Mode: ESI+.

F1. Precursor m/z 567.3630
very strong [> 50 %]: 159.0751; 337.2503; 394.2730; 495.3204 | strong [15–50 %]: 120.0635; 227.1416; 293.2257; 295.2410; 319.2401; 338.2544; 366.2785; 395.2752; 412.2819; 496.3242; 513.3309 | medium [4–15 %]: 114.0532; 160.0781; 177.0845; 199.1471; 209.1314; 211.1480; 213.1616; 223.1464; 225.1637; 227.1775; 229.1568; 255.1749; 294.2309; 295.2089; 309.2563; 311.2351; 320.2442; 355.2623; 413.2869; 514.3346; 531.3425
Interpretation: Level 3: related to the [M+H]+ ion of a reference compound, CC(CCC(=O)NCC(=O)NCC(=O)O)C1CCC2C3C(O)CC4CC(O)CCC4(C)C3CC(O)C12C, with +C2H4O (+44.0262 Da). Formula C30H50N2O8, [M+H]+. The formula is firmer than the structure. RT = 4.4 min.
Fragment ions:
  114.0532 C5H8NO2+
  177.0845 C6H13N2O4+
  199.1471 C15H19+
  209.1314 C16H17+
  213.1616 C16H21+
  223.1464 C17H19+
  227.1416 C16H19O+
  227.1775 C17H23+
  229.1568 C16H21O+
  295.2089 C14H31O6+
  295.2410 C22H31+
  309.2563 C23H33+
  311.2351 C22H31O+
  355.2623 C24H35O2+
  513.3309 C30H45N2O5+

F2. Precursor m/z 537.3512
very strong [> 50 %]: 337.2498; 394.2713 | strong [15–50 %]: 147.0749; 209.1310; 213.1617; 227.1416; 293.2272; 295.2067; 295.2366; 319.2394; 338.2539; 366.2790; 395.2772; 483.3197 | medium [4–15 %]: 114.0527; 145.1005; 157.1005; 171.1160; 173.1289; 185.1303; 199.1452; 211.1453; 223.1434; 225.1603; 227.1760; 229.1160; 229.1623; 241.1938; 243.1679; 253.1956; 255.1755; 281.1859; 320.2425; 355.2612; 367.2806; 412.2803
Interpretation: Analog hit: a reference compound | CC(CCC(=O)NCC(=O)NCC(=O)O)C1CCC2C3C(O)CC4CC(O)CCC4(C)C3CC(O)C12C | [M+H]+ | delta +14.0157 | +CH2. Likely C29H48N2O7, observed as [M+H]+. Likely change: one more CH2 (methylated form or homolog). RT = 4.5 min.
Fragment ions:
  147.0749 C5H11N2O3+
  185.1303 C14H17+
  199.1452 C15H19+
  209.1310 C16H17+
  211.1453 C16H19+
  213.1617 C16H21+
  223.1434 C12H19N2O2+
  225.1603 C17H21+
  227.1416 C16H19O+
  227.1760 C17H23+
  229.1160 C10H17N2O4+
  241.1938 C18H25+
  243.1679 C12H23N2O3+
  295.2366 C17H31N2O2+
  355.2612 C24H35O2+
  394.2713 C26H36NO2+
  412.2803 C26H38NO3+
  483.3197 C29H43N2O4+

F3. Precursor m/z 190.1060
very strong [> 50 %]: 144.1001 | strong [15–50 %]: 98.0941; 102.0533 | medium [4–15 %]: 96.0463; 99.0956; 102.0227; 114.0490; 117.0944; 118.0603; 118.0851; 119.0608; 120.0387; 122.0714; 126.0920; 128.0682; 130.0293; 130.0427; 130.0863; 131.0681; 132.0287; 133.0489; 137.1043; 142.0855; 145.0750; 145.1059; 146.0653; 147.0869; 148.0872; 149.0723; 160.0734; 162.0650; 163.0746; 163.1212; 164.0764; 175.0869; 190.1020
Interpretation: Ion formula C8H16NO4+; adduct and structure open. RT = 0.4 min.
Fragment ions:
  102.0533 C4H8NO2+
  118.0851 C5H12NO2+
  131.0681 C6H11O3+
  132.0287 C4H6NO4+
  133.0489 C5H9O4+
  142.0855 C7H12NO2+
  144.1001 C7H14NO2+

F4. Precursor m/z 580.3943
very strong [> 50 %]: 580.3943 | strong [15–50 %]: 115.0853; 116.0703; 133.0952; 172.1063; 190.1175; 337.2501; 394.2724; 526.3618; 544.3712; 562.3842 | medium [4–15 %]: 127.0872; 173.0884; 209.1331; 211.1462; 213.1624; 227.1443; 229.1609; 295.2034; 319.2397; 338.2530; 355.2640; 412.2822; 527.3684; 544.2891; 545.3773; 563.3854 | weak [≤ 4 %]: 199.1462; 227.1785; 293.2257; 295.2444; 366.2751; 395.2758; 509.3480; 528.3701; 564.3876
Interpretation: Likely formula C31H53N3O7 ([M+H]+, ion C31H54N3O7+). RT = 4.1 min.
Fragment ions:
  115.0853 C5H11N2O+
  116.0703 C5H10NO2+
  133.0952 C5H13N2O2+
  172.1063 C7H14N3O2+
  190.1175 C7H16N3O3+
  199.1462 C15H19+
  211.1462 C16H19+
  213.1624 C16H21+
  227.1785 C17H23+
  295.2034 C21H27O+
  526.3618 C31H48N3O4+
  527.3684 C31H49N3O4+•
  544.3712 C31H50N3O5+
  580.3943 C31H54N3O7+ (precursor)
Structure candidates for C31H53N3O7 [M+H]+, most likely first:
  CC(CCC(=O)NCC(=O)NC(CCCN)C(=O)O)C1CCC2C3C(O)CC4CC(O)CCC4(C)C3CC(O)C12C (in silico) (0.22)
  not listed (0.78)

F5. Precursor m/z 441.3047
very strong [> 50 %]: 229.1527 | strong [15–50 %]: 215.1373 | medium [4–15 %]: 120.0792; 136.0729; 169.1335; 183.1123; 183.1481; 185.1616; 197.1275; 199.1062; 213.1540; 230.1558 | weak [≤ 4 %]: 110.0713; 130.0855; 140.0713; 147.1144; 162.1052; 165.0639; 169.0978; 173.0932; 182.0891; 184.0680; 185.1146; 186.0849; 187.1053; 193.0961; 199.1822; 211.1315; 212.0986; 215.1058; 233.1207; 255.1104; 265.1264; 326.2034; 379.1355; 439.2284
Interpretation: Likely formula C22H40N4O5 ([M+H]+, ion C22H41N4O5+). RT = 3.3 min.
Fragment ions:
  120.0792 C8H10N+
  183.1123 C9H15N2O2+
  183.1481 C10H19N2O+
  197.1275 C10H17N2O2+
  199.1062 C9H15N2O3+
  215.1373 C10H19N2O3+
  229.1527 C11H21N2O3+
Structure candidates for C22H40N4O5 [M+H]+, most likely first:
  CCC(C)C(N)C(=O)NC(C(=O)N1CCCC1C(=O)NC(C(=O)O)C(C)CC)C(C)C (in silico) (0.06)
  CCC(C)C(N)C(=O)NC(C(=O)N1CCCC1C(=O)NC(CC(C)C)C(=O)O)C(C)C (in silico) (0.03)
  CCC(C)C(NC(=O)C1CCCN1C(=O)C(NC(=O)C(N)CC(C)C)C(C)C)C(=O)O (in silico) (0.03)
  not listed (0.88)

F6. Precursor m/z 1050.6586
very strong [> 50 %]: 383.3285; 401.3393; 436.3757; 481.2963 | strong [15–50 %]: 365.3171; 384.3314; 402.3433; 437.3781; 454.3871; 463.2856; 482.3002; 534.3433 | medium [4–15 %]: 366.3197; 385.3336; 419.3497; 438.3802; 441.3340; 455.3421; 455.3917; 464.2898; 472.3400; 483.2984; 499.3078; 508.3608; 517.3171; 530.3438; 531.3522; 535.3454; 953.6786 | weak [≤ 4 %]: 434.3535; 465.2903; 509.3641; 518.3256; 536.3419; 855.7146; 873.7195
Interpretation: Likely formula C27H48O7S ([2M+NH4]+, ion C54H100NO14S2+). Likely class: Steroids and steroid derivatives. This ion alone may not settle the call. RT = 5.3 min.
Fragment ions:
  365.3171 C27H41+
  436.3757 C27H50NO3+
  454.3871 C27H52NO4+
  953.6786 C54H97O13+

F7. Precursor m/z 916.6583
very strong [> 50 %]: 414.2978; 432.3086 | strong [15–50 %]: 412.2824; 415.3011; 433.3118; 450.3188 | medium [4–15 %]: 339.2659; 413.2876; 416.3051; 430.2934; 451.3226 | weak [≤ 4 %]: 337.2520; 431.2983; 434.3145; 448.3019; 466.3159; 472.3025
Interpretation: Ion formula C52H90N3O10+; adduct and structure open. This ion alone may not settle the call. RT = 5.1 min.
Fragment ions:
  339.2659 C24H35O+
  412.2824 C26H38NO3+
  414.2978 C26H40NO3+
  432.3086 C26H42NO4+
  450.3188 C26H44NO5+

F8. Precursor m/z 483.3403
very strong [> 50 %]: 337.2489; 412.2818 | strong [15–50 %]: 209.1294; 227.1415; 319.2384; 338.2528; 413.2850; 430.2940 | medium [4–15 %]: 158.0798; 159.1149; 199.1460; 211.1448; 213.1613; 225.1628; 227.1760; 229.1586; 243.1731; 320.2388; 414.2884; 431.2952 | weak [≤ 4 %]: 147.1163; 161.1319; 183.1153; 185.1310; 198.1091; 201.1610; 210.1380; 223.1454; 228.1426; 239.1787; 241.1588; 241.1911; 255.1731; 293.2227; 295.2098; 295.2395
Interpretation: Level 2: glycocholic acid | C26H43NO6 | [M+NH4]+ | CC(CCC(=O)NCC(=O)O)C1CCC2C3C(O)CC4CC(O)CCC4(C)C3CC(O)C12C. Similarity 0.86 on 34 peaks. RT = 4.6 min.
Fragment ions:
  147.1163 C11H15+
  158.0798 C7H12NO3+
  159.1149 C12H15+
  161.1319 C12H17+
  185.1310 C14H17+
  199.1460 C15H19+
  201.1610 C15H21+
  209.1294 C16H17+
  213.1613 C16H21+
  223.1454 C17H19+
  225.1628 C17H21+
  227.1415 C16H19O+
  227.1760 C17H23+
  239.1787 C18H23+
  243.1731 C17H23O+
  255.1731 C18H23O+
  295.2098 C14H31O6+
  319.2384 C24H31+
  337.2489 C24H33O+
  412.2818 C26H38NO3+
  430.2940 C26H40NO4+

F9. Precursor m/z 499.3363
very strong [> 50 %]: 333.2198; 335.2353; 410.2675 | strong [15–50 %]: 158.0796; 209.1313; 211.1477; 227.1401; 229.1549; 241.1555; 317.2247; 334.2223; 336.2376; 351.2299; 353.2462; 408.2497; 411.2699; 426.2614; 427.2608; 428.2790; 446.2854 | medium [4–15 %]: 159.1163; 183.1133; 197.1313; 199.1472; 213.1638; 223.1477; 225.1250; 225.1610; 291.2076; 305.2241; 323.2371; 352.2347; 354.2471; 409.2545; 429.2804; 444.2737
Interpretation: Likely formula C26H43NO7 ([M+NH4]+, ion C26H47N2O7+). RT = 4.1 min.
Fragment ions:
  158.0796 C7H12NO3+
  159.1163 C12H15+
  197.1313 C15H17+
  199.1472 C15H19+
  209.1313 C16H17+
  225.1250 C16H17O+
  225.1610 C17H21+
  227.1401 C16H19O+
  241.1555 C17H21O+
  305.2241 C23H29+
  335.2353 C24H31O+
  351.2299 C24H31O2+
  353.2462 C24H33O2+
  409.2545 C23H37O6+
  410.2675 C26H36NO3+
  446.2854 C26H40NO5+

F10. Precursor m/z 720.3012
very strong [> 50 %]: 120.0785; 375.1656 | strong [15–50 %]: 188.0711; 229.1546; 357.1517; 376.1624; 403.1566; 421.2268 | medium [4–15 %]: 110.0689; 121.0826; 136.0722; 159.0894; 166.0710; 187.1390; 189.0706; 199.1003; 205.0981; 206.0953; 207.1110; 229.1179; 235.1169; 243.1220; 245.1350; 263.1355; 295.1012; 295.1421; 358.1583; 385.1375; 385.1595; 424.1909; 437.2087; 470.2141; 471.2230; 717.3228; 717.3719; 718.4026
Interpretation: Level 4: C35H39F2N9O6 | [M+H]+. RT = 3.9 min.
Fragment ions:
  159.0894 C10H11N2+
  229.1546 C9H18FN6+

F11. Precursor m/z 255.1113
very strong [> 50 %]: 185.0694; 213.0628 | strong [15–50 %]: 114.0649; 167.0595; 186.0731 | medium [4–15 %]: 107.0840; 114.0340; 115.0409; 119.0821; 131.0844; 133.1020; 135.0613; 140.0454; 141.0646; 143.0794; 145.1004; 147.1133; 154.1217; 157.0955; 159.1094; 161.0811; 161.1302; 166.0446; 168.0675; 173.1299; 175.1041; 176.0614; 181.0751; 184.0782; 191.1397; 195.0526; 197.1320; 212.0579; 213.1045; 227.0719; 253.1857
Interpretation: Likely formula C15H14N2O2 ([M+H]+, ion C15H15N2O2+). RT = 4.2 min.
Fragment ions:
  107.0840 C8H11+
  131.0844 C10H11+
  141.0646 C6H9N2O2+
  145.1004 C11H13+
  167.0595 C11H7N2+
  168.0675 C11H8N2+•
  181.0751 C12H9N2+
  185.0694 C11H9N2O+
  195.0526 C12H7N2O+
  213.0628 C12H9N2O2+
Structure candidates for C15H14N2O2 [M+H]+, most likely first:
  propyl 9H-pyrido[3,4-b]indole-3-carboxylate, CCCOC(=O)c1cc2c(cn1)[nH]c1ccccc12 (0.36)
  propyl 9H-pyrido[3,4-b]indole-1-carboxylate, CCCOC(=O)c1nccc2c1[nH]c1ccccc12 (0.30)
  propan-2-yl 9H-pyrido[3,4-b]indole-3-carboxylate, CC(C)OC(=O)c1cc2c(cn1)[nH]c1ccccc12 (0.06)
  not listed (0.28)

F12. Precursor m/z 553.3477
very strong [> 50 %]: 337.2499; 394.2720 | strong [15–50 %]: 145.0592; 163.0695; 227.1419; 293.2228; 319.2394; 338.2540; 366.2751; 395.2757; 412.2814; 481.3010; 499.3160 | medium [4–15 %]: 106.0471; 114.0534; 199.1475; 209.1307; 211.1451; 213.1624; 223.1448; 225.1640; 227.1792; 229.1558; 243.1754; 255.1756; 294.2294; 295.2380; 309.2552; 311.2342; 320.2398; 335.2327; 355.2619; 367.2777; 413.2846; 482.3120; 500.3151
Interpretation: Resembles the [M+H]+ spectrum of a known compound (CC(CCC(=O)NCC(=O)NCC(=O)O)C1CCC2C3C(O)CC4CC(O)CCC4(C)C3CC(O)C12C, m/z 523.3378); the precursor differs by +CH2O. Likely C29H48N2O8, observed as [M+H]+. The link is tentative. RT = 4.4 min.
Fragment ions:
  114.0534 C5H8NO2+
  163.0695 C5H11N2O4+
  199.1475 C15H19+
  209.1307 C16H17+
  211.1451 C16H19+
  213.1624 C16H21+
  223.1448 C17H19+
  227.1419 C16H19O+
  229.1558 C16H21O+
  293.2228 C22H29+
  295.2380 C22H31+
  309.2552 C23H33+
  311.2342 C22H31O+
  355.2619 C24H35O2+
  366.2751 C22H38O4+•
  394.2720 C26H36NO2+
  412.2814 C26H38NO3+
  500.3151 C26H46NO8+

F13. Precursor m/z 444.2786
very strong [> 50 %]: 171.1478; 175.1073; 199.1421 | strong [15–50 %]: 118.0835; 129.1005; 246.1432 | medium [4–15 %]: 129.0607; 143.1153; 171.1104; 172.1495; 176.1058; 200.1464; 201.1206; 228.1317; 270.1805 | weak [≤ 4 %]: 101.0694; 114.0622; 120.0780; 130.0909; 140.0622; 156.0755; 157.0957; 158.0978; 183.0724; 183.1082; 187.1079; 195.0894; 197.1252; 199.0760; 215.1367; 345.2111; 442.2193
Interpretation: Likely formula C20H37N5O6 ([M+H]+, ion C20H38N5O6+). RT = 2.4 min.
Fragment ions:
  129.1005 C6H13N2O+
  171.1104 C8H15N2O2+
  171.1478 C9H19N2O+
  175.1073 C7H15N2O3+
  176.1058 C11H14NO+
  199.1421 C10H19N2O2+
  201.1206 C9H17N2O3+
  228.1317 C10H18N3O3+
  246.1432 C10H20N3O4+
Structure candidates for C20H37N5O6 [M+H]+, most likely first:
  CC(NC(=O)C(NC(=O)C(N)C(C)C)C(C)C)C(=O)NCC(=O)NC(C(=O)O)C(C)C (in silico) (0.19)
  not listed (0.81)

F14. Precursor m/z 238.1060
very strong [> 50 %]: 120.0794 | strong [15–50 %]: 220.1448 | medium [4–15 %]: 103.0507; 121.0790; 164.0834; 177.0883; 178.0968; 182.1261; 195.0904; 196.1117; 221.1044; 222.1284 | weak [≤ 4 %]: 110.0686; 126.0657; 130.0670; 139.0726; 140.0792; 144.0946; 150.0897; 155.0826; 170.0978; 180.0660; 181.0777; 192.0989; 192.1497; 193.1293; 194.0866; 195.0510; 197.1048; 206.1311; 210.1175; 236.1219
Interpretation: Likely formula C12H15NO4 ([M+H]+, ion C12H16NO4+). RT = 3.0 min.
Fragment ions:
  120.0794 C8H10N+
  177.0883 C11H13O2+
Structure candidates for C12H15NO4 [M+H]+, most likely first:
  N-lactoyl-phenylalanine, CC(O)C(=O)NC(Cc1ccccc1)C(=O)O (0.23)
  not listed (0.77)

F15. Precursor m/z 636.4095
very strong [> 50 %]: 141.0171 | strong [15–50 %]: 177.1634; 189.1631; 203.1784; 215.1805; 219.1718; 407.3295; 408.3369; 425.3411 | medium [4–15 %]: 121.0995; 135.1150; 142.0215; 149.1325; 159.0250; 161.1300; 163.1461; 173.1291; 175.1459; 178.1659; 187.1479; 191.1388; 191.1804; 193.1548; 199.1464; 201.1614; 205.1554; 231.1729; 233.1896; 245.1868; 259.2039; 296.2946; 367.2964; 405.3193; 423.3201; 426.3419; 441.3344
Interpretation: Likely formula C35H54O9 ([M+NH4]+, ion C35H58NO9+). RT = 5.6 min.
Fragment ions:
  121.0995 C9H13+
  135.1150 C10H15+
  141.0171 C6H5O4+
  161.1300 C12H17+
  163.1461 C12H19+
  175.1459 C13H19+
  189.1631 C14H21+
  199.1464 C15H19+
  201.1614 C15H21+
  203.1784 C15H23+
  219.1718 C15H23O+
  231.1729 C16H23O+
  245.1868 C17H25O+
  259.2039 C18H27O+
  367.2964 C26H39O+
  405.3193 C22H45O6+
  407.3295 C29H43O+
  408.3369 C29H44O+•
  423.3201 C29H43O2+
Structure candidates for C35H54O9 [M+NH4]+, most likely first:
  CC1(C)CCC2C(=O)CC3(C)C(=CCC4C5(C)CCC(OC6OC(C(=O)O)C(O)C(O)C6O)C(C)(CO)C5CCC43C)C2C1 (0.49)
  not listed (0.51)

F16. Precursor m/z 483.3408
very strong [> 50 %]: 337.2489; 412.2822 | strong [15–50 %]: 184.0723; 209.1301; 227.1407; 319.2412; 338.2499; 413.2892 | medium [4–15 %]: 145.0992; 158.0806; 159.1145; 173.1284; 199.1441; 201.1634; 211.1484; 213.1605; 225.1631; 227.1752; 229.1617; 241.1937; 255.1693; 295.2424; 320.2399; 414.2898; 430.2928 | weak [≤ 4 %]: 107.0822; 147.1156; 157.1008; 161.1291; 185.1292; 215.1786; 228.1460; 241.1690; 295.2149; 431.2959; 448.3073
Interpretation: [M+NH4]+ of C26H43NO6. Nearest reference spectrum glycocholic acid, CC(CCC(=O)NCC(=O)O)C1CCC2C3C(O)CC4CC(O)CCC4(C)C3CC(O)C12C; the fit is partial, so an isomer is as likely. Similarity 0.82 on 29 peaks. RT = 5.9 min.
Fragment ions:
  145.0992 C11H13+
  147.1156 C11H15+
  157.1008 C12H13+
  158.0806 C7H12NO3+
  159.1145 C12H15+
  209.1301 C16H17+
  213.1605 C16H21+
  225.1631 C17H21+
  227.1407 C16H19O+
  241.1937 C18H25+
  255.1693 C13H23N2O3+
  319.2412 C24H31+
  320.2399 C16H34NO5+
  337.2489 C24H33O+
  412.2822 C26H38NO3+
  413.2892 C26H39NO3+•
  430.2928 C26H40NO4+

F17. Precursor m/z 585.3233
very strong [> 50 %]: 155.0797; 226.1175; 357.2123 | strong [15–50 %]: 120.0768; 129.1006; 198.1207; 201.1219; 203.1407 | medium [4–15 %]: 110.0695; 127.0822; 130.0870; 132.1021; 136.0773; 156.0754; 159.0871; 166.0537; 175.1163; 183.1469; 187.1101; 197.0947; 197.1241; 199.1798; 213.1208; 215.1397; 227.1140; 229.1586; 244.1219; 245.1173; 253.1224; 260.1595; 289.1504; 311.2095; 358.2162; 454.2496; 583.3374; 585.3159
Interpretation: Likely formula C26H44N6O9 ([M+H]+, ion C26H45N6O9+). Likely class: Polypeptides. RT = 3.2 min.
Fragment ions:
  110.0695 C5H8N3+
  129.1006 C6H13N2O+
  155.0797 C7H11N2O2+
  156.0754 C6H10N3O2+
  159.0871 C5H11N4O2+
  175.1163 C6H15N4O2+
  183.1469 C10H19N2O+
  187.1101 C13H15O+
  197.0947 C14H13O+
  197.1241 C8H15N5O+•
  199.1798 C11H23N2O+
  201.1219 C9H17N2O3+
  203.1407 C14H19O+
  213.1208 C10H17N2O3+
  226.1175 C10H16N3O3+
  244.1219 C5H18N5O6+
  253.1224 C6H17N6O5+
  311.2095 C20H27N2O+
  585.3159 C26H45N6O9+ (precursor)

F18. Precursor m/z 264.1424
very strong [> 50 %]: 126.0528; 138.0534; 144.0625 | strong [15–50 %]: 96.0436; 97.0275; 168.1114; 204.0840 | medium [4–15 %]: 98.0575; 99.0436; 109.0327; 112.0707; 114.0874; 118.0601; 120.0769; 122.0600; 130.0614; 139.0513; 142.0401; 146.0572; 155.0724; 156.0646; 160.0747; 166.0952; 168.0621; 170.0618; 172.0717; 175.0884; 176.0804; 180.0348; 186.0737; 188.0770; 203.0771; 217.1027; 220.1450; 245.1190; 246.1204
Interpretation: Likely formula C11H21NO6 ([M+H]+, ion C11H22NO6+). RT = 0.9 min.
Fragment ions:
  96.0436 C5H6NO+
  97.0275 C5H5O2+
  99.0436 C5H7O2+
  122.0600 C7H8NO+
  126.0528 C6H8NO2+
  138.0534 C7H8NO2+
  160.0747 C10H10NO+
  186.0737 C8H12NO4+
  204.0840 C8H14NO5+
Structure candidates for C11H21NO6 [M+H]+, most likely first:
  CC(=O)NC1C(OC(C)C)OC(CO)C(O)C1O (0.45)
  CCCOC1OC(CO)C(O)C(O)C1NC(C)=O (0.17)
  not listed (0.38)

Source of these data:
Source given for the study: animalia
Acquired on: maXis
Preparation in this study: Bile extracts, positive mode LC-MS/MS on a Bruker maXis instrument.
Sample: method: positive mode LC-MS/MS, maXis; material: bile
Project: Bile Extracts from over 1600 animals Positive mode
